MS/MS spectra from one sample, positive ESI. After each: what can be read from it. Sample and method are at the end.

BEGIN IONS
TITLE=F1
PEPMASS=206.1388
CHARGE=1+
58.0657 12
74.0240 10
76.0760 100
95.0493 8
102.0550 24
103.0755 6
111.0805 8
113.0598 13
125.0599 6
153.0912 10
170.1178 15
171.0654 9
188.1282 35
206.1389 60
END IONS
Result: Ion formula C9H20NO4+; adduct and structure open. Likely class: Fatty Acyls. (p = 1.00). RT = 36 s.
Peak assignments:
  58.0657 = C3H8N+
  74.0240 = C2H4NO2+
  76.0760 = C3H10NO+
  95.0493 = C6H7O+
  102.0550 = C4H8NO2+
  103.0755 = C5H11O2+
  111.0805 = C7H11O+ loss of C2H9NO3
  113.0598 = C6H9O2+ loss of C3H11NO2
  125.0599 = C7H9O2+ loss of C2H11NO2
  153.0912 = C9H13O2+ loss of 2 H2O + NH3
  170.1178 = C9H16NO2+ loss of 2 H2O
  188.1282 = C9H18NO3+ loss of H2O
  206.1389 = C9H20NO4+ (precursor)

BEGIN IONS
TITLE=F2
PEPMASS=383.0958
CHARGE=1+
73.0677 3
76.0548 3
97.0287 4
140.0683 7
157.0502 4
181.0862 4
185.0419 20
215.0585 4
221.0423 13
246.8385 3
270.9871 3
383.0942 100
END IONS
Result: Ion formula C15H20NaO10+; adduct and structure open. (p = 0.96). RT = 40 s.
Peak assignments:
  97.0287 = C5H5O2+
  157.0502 = C7H9O4+
  181.0862 = C10H13O3+
  185.0419 = C6H10NaO5+
  221.0423 = C9H10NaO5+
  383.0942 = C15H20NaO10+ (precursor)
Possible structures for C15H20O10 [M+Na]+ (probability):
  Glucosyringic acid, COc1cc(C(=O)O)cc(OC)c1OC1OC(CO)C(O)C(O)C1O (0.08)
  Benzoic acid + 1O, 2MeO, O-Hex, COc1cc(C(=O)OC2OC(CO)C(O)C(O)C2O)cc(OC)c1O (0.04)
  COc1cc(C(=O)OC2OC(CO)C(O)C(O)C2O)cc(O)c1OC (0.03)
  not listed (0.85)

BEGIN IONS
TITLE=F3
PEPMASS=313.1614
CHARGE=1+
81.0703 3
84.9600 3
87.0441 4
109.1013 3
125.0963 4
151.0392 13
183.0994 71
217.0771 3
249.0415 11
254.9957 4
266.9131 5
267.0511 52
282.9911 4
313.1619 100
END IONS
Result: Likely formula C14H26O6 ([M+Na]+, ion C14H26NaO6+). (p = 0.95). RT = 53 s.
Peak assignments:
  81.0703 = C6H9+
  87.0441 = C4H7O2+
  109.1013 = C8H13+
  151.0392 = C8H7O3+
  183.0994 = C8H16NaO3+
  313.1619 = C14H26NaO6+ (precursor)
Possible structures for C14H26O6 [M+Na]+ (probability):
  ascr#14, CC(CCCCCC(=O)O)OC1OC(C)C(O)CC1O (0.06)
  oscr#14, CC1OC(OCCCCCCCC(=O)O)C(O)CC1O (0.05)
  not listed (0.89)

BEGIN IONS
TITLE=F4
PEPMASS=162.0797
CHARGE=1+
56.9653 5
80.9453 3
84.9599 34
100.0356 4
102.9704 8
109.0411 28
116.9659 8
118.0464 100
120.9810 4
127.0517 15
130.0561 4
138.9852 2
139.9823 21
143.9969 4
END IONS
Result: Unassigned. RT = 58 s

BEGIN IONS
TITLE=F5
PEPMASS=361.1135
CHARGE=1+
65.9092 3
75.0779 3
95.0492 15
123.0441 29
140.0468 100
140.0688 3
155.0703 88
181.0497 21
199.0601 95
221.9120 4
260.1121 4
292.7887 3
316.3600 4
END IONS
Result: Likely formula C15H20O10 ([M+H]+, ion C15H21O10+). Likely class: Tannins. (p = 0.99). RT = 64 s.
Peak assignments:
  95.0492 = C6H7O+
  123.0441 = C7H7O2+
  140.0468 = C7H8O3+•
  155.0703 = C8H11O3+
  181.0497 = C9H9O4+
  199.0601 = C9H11O5+
Possible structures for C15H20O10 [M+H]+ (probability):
  Benzoic acid + 1O, 2MeO, O-Hex, COc1cc(C(=O)OC2OC(CO)C(O)C(O)C2O)cc(OC)c1O (0.29)
  Glucosyringic acid, COc1cc(C(=O)O)cc(OC)c1OC1OC(CO)C(O)C(O)C1O (0.13)
  not listed (0.58)

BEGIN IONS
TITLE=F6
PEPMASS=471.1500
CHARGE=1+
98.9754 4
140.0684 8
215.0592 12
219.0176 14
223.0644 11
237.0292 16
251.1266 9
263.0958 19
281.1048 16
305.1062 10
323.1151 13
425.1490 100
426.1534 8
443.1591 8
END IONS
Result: Unknown. RT = 114 s

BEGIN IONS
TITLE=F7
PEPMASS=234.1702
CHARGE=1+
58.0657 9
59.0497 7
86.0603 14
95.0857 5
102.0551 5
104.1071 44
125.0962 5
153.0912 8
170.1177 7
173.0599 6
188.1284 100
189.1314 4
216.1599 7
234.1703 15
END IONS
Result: Ion formula C11H24NO4+; adduct and structure open. Likely class: Organooxygen compounds. (p = 1.00). RT = 130 s.
Peak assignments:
  58.0657 = C3H8N+
  59.0497 = C3H7O+
  86.0603 = C4H8NO+
  95.0857 = C7H11+
  102.0551 = C4H8NO2+
  104.1071 = C5H14NO+
  153.0912 = C9H13O2+ loss of C2H11NO2
  170.1177 = C9H16NO2+ loss of C2H8O2
  188.1284 = C9H18NO3+ loss of C2H6O
  216.1599 = C11H22NO3+ loss of H2O
  234.1703 = C11H24NO4+ (precursor)

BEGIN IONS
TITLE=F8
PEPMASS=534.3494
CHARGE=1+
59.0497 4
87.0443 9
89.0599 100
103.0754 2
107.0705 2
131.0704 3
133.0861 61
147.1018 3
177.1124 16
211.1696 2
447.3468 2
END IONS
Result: Likely formula C23H48O12 ([M+NH4]+, ion C23H52NO12+). Likely class: Organooxygen compounds. (p = 0.99). RT = 148 s.
Peak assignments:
  59.0497 = C3H7O+
  87.0443 = C4H7O2+
  89.0599 = C4H9O2+
  133.0861 = C6H13O3+
  177.1124 = C8H17O4+
Possible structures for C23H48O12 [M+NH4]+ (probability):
  CC(O)COCCOCCOCCOCCOCCOCCOCCOCCOCCOCCO (0.30)
  COCCOCCOCCOCCOCCOCCOCCOCCOCCOCCOCCO (0.28)
  OCCCOCCOCCOCCOCCOCCOCCOCCOCCOCCOCCO (0.12)
  CC(CO)OCCOCCOCCOCCOCCOCCOCCOCCOCCOCCO (in silico) (0.03)
  not listed (0.27)

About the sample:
Organism: Homo sapiens
Mass spectrometer: Q Exactive
Material: arm skin
Extract: ethanol-water (9:1)
Method: C18 positive ESI, Q Exactive
Clinical group: healthy
Data set: Amerindians UrbanizationGradient
